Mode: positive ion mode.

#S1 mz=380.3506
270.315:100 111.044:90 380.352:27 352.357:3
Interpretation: Ion C24H46NO2+, likely [M+H]+ of C24H45NO2; structure open. Estimated probability 0.92. tR 2360 s.
Candidates for C24H45NO2 [M+H]+, with the chance of each: CCCCCCCCCCCCCCCCCCNCc1ccc(CO)o1 (in silico): 23% | none of these: 77%

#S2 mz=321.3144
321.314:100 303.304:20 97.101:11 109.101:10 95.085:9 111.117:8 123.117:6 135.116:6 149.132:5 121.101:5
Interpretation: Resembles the [M+H-H2O]+ spectrum of Lactobacillic acid (CCCCCCC1CC1CCCCCCCCCC(=O)O, m/z 279.2682); the precursor differs by +C3H6. Ion formula C22H41O+. tR 2295 s.

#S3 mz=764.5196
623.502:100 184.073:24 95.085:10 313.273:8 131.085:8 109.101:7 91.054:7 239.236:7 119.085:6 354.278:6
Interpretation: Ion formula C43H75NO8P+; adduct and structure open. Likely class: Glycerophospholipids. Estimated probability 1.00. tR 3182 s.

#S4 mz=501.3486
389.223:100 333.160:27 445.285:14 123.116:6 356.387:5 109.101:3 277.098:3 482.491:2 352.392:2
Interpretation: Ion C31H50O3P+, likely [M+H]+ of C31H49O3P; structure open. Likely class: Benzene and substituted derivatives. Estimated probability 0.96. tR 2624 s.

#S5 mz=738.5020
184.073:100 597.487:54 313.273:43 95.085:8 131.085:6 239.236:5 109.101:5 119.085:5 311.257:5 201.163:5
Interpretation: Ion formula C41H73NO8P+; adduct and structure open. Likely class: Glycerophospholipids. Estimated probability 1.00. tR 3068 s.

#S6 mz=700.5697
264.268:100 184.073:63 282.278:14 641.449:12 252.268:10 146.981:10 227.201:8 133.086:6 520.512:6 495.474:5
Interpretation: Head-group and chain ions give hexosylceramide: HexCer 18:1;O2/16:0, C40H77NO8, [M+H]+. Double-bond positions are not determined. tR 3125 s.

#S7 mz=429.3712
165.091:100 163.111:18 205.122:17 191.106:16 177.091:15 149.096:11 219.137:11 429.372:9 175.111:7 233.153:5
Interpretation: Ion formula C29H49O2+; adduct and structure open. Likely class: Prenol lipids. Estimated probability 0.99. tR 2762 s.

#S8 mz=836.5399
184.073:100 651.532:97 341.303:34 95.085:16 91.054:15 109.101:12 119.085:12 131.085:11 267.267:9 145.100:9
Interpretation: [M+H]+ of PS 40:6, C46H78NO10P (rule-based lipid annotation). Only the total of carbons and double bonds is known. tR 2989 s.

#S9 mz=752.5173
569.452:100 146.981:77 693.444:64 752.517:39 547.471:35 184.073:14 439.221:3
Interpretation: Ion C40H76NNaO8P+, likely [M+Na]+ of C40H76NO8P; structure open. Likely class: Glycerophospholipids. Estimated probability 0.98. tR 2912 s.

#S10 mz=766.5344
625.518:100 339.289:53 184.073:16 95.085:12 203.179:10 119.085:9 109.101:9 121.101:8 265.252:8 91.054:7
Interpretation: Ion formula C43H77NO8P+; adduct and structure open. Likely class: Glycerophospholipids. Estimated probability 1.00. tR 3235 s.

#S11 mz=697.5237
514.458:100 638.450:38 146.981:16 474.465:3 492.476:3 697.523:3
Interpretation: Lipid SM 32:1;O2 (C37H75N2O6P, [M+Na]+); chains and positions are not fixed. Estimated probability 0.97. tR 2641 s.

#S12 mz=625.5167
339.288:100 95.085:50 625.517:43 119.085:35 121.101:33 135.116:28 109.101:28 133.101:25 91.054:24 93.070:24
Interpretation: Ion C41H69O4+, likely [M+H-H2O]+ of C41H70O5; structure open. Likely class: Glycerolipids. Estimated probability 0.98. tR 2773 s.

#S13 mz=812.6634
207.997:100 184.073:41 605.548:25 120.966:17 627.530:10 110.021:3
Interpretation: No confident match or formula. tR 2418 s.

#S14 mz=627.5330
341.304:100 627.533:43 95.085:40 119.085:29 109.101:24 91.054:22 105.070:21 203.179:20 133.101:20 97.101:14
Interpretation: Ion C41H71O4+, likely [M+H-H2O]+ of C41H72O5; structure open. Likely class: Glycerolipids. Estimated probability 0.95. tR 2994 s.

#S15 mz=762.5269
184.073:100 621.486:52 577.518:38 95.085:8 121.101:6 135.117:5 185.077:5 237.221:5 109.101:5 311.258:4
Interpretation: Lipid: PS 34:1 (C40H76NO10P, [M+H]+). tR 2959 s.

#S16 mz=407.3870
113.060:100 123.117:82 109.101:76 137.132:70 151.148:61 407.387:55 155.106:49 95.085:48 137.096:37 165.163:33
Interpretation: Ion formula C27H51O2+; adduct and structure open. Estimated probability 0.94. tR 2765 s.

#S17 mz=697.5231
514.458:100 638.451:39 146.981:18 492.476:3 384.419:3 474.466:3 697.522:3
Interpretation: Lipid SM 32:1;O2 (C37H75N2O6P, [M+Na]+); chains and positions are not fixed. Estimated probability 0.97. tR 2699 s.

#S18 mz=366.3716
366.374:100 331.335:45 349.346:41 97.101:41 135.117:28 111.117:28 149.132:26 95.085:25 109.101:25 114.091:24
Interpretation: Ion C24H48NO+, likely [M+H]+ of C24H47NO; structure open. Likely class: Fatty Acyls. Estimated probability 0.98. tR 2776 s.

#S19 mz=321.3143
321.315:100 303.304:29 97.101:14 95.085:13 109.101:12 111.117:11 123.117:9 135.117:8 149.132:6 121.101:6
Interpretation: Ion formula C22H41O+; adduct and structure open. Likely class: Fatty Acyls. Estimated probability 1.00. tR 2495 s.

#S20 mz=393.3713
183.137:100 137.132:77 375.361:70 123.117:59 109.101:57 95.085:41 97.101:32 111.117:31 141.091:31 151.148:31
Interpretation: Ion formula probably C26H49O2+. Estimated probability 0.82. tR 2606 s.

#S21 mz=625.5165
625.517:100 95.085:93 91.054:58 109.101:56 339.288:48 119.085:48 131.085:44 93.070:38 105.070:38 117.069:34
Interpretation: Ion C41H69O4+, likely [M+H-H2O]+ of C41H70O5; structure open. Likely class: Glycerolipids. Estimated probability 0.98. tR 2708 s.

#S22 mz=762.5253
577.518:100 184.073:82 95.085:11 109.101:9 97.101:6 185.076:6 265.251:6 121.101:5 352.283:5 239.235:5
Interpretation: Lipid: PS 34:1 (C40H76NO10P, [M+H]+). tR 3021 s.

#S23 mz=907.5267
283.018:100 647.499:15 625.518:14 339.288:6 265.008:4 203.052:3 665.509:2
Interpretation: Ion C47H81NaO13P+, likely [M+Na]+ of C47H81O13P; structure open. Likely class: Glycerophospholipids. Estimated probability 0.98. tR 2722 s.

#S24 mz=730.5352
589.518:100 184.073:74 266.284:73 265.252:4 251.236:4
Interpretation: Ion formula C40H77NO8P+; adduct and structure open. Likely class: Glycerophospholipids. Estimated probability 0.99. tR 3292 s.

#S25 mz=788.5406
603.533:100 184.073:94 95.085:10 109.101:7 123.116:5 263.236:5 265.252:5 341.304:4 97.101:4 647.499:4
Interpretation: PS 36:2, C42H78NO10P, [M+H]+; phosphatidylserine by its class-specific fragments. Sum composition; the individual chains are not resolved. tR 3089 s.

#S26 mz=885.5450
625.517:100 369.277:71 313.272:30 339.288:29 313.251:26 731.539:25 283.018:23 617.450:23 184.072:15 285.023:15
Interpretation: Ion C47H82O13P+, likely [M+H]+ of C47H81O13P; structure open. Likely class: Glycerophospholipids. Estimated probability 0.95. tR 2721 s.

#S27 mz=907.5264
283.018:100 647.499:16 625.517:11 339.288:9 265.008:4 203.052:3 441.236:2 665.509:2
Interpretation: Ion C47H81NaO13P+, likely [M+Na]+ of C47H81O13P; structure open. Likely class: Glycerophospholipids. Estimated probability 0.98. tR 2787 s.

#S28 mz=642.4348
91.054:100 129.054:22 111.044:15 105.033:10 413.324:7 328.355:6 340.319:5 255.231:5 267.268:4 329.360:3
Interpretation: Ion C38H60NO7+, likely [M+NH4]+ of C38H56O7; structure open. Estimated probability 0.95. tR 2583 s.
Candidates for C38H56O7 [M+NH4]+, with the chance of each: CCCCCCCCCCCCCCCCCC(=O)OCC(O)C1OC(c2ccccc2)OC2COC(c3ccccc3)OC21: 7% | CC(C)CCCCCCCCCCCCCCC(=O)OCC(O)C1OC(c2ccccc2)OC2COC(c3ccccc3)OC21: 4% | none of these: 89%

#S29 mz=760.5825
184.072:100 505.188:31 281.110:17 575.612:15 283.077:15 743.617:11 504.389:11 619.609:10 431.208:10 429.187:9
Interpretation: Fragments are those of a phosphatidylcholine. Mass fits PC 34:1, C42H82NO8P, as [M+H]+. Only the total of carbons and double bonds is known. tR 2567 s.

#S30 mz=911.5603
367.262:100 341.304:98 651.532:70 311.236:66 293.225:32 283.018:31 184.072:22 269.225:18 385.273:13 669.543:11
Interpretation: Ion C49H84O13P+, likely [M+H]+ of C49H83O13P; structure open. Likely class: Glycerophospholipids. Estimated probability 0.94. tR 2978 s.

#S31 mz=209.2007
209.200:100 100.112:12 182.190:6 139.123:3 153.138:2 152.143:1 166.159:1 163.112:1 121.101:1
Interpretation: Ion C13H25N2+, likely [M+H]+ of C13H24N2; structure open. Estimated probability 0.82. tR 2549 s.

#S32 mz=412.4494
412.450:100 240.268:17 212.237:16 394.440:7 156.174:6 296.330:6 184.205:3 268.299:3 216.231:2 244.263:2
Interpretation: Ion C27H58NO+, likely [M+H]+ of C27H57NO; structure open. Likely class: Organonitrogen compounds. Estimated probability 0.88. tR 3148 s.

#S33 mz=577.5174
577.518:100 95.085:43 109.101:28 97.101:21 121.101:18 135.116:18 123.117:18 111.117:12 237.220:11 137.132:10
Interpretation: Ion formula C37H69O4+; adduct and structure open. Likely class: Glycerolipids. Estimated probability 1.00. tR 2969 s.

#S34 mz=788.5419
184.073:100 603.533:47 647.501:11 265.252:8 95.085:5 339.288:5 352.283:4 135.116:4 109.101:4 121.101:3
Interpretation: Fragments are those of a phosphatidylserine. Mass fits PS 36:2, C42H78NO10P, as [M+H]+. tR 3025 s.

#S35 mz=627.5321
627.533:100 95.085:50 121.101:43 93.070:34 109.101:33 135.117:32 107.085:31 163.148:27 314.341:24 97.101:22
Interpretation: Ion C41H71O4+, likely [M+H-H2O]+ of C41H72O5; structure open. Likely class: Glycerolipids. Estimated probability 0.99. tR 2857 s.

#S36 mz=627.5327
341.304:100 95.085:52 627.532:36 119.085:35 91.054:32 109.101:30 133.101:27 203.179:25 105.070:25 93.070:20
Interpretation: Ion C41H71O4+, likely [M+H-H2O]+ of C41H72O5; structure open. Likely class: Glycerolipids. Estimated probability 0.95. tR 3056 s.

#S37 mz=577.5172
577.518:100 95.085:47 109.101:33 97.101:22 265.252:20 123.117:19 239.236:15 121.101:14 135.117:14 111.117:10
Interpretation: Ion formula C37H69O4+; adduct and structure open. Likely class: Glycerolipids. Estimated probability 1.00. tR 2905 s.

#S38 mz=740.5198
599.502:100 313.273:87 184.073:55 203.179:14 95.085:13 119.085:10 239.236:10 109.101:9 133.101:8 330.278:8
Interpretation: Ion formula C41H75NO8P+; adduct and structure open. Likely class: Glycerophospholipids. Estimated probability 1.00. tR 3199 s.

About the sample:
Organism: Homo sapiens
Mass spectrometer: LTQ Orbitrap Velos
Study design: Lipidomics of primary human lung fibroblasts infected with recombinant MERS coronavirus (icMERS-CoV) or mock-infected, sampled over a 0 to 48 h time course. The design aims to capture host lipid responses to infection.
Run details: treatment: mock infection (control); material: primary lung fibroblasts; time: 24 h; method: lipidomics LC-MS/MS, HSST3 column, positive mode
Study: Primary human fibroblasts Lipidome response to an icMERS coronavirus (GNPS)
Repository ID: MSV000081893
